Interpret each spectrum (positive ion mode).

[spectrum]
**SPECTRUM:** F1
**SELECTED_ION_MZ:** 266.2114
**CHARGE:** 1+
(76.9942 37)
(129.9789 46)
(134.9776 43)
(138.1167 51)
(154.0862 184) C8H12NO2+
(158.9617 59)
(220.2061 81) C15H26N+
(248.2012 220) C16H26NO+
(266.2114 1000) C16H28NO2+ precursor
-> The ion is C16H28NO2+. Confidence 1.00. It comes off at 4.5 min.

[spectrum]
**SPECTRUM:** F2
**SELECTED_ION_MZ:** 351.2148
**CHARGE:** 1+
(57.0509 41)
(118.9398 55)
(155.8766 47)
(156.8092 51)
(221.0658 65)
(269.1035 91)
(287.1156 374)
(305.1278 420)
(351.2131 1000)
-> Unassigned. It comes off at 4.5 min.

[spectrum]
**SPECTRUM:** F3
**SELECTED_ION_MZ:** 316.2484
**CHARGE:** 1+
(74.8778 31)
(85.0286 78) C4H5O2+
(86.0319 33)
(86.0966 268) C5H12N+
(121.0178 32)
(132.0105 39)
(163.0737 43)
(210.2213 471) C14H28N+
(220.2664 33)
(221.2305 37)
(256.2270 1000) C15H30NO2+
(270.2439 389)
(316.2495 276) C17H34NO4+ precursor
-> The ion is C17H34NO4+. Confidence 1.00. It comes off at 4.5 min.

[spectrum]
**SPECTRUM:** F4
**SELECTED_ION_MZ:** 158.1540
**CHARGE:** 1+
(57.0703 120) C4H9+
(74.0603 11)
(76.9332 8)
(88.0757 32) C4H10NO+
(102.0913 431) C5H12NO+
(103.0945 9)
(116.1070 12)
(117.9594 20)
(135.9697 7)
(158.1539 1000) C9H20NO+ precursor
-> C9H20NO+; most likely C9H19NO as [M+H]+. No structure assigned. Confidence 0.99. It comes off at 4.6 min.

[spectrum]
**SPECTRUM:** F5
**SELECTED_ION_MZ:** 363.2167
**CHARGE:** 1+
(69.0450 153)
(81.0699 69) C6H9+
(87.0440 47) C4H7O2+
(93.0699 51) C7H9+
(95.0854 73) C7H11+
(121.1009 86) C9H13+
(123.0440 424) C7H7O2+
(149.0597 502) C9H9O2+
(163.0753 1000) C10H11O2+
(164.0784 55)
(177.0911 132) C11H13O2+
(299.1999 60) C20H27O2+
(317.2104 115) C20H29O3+
(363.2154 80) C21H31O5+ precursor
-> The ion is C21H31O5+. Confidence 1.00. It comes off at 4.5 min.

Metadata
Species: Homo sapiens
Instrument: Q Exactive
Study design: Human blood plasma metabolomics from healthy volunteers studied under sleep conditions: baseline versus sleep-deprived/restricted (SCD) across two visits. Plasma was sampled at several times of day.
Material: blood plasma
Time: Visit1
Extract: methanol-water (4:1)
Sampling clock time: 8:05
Clinical group: healthy baseline
Method: C18 positive mode Q Exactive
Data set: ONR Primary - Human-Plasma
Accession: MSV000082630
